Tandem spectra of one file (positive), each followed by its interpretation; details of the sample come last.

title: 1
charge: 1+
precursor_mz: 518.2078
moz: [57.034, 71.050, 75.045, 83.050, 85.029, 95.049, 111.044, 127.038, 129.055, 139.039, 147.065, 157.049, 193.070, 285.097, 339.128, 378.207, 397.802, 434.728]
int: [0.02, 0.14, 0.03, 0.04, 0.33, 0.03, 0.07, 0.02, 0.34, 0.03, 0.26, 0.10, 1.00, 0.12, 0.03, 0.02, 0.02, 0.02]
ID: C19H36NO15+; most likely C19H32O15 as [M+NH4]+. No structure assigned. Likely class: Organooxygen compounds. tR 1.9 min.
Assigned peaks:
  m/z 71.050 C4H7O+
  m/z 85.029 C4H5O2+
  m/z 111.044 C6H7O2+
  m/z 129.055 C6H9O3+
  m/z 147.065 C6H11O4+
  m/z 157.049 C7H9O4+
  m/z 193.070 C7H13O6+

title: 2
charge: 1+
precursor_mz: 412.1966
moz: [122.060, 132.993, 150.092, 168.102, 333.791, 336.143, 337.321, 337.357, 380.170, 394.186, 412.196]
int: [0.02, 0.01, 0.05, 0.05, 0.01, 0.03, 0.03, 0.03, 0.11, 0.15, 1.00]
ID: C20H30NO8+; most likely C20H29NO8 as [M+H]+. No structure assigned. tR 3.9 min.
Assigned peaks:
  m/z 122.060 C7H8NO+
  m/z 150.092 C9H12NO+
  m/z 168.102 C9H14NO2+
  m/z 336.143 C17H22NO6+ (C3H8O2 lost)
  m/z 380.170 C19H26NO7+ (CH4O lost)
  m/z 394.186 C20H28NO7+ (H2O lost)
  m/z 412.196 precursor

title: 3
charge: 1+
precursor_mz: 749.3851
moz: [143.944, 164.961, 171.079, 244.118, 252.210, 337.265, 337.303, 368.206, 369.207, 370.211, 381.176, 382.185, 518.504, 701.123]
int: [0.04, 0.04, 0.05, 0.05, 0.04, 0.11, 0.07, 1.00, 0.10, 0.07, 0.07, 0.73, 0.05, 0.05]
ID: No annotation. tR 3.9 min.

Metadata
Species: Senecio
Mass spectrometer: Orbitrap Fusion
Study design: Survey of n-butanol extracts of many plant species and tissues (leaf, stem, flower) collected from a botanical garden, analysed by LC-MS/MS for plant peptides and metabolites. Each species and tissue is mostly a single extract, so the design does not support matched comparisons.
Material: flower
Setting: botanical garden, adult live plants
Dataset: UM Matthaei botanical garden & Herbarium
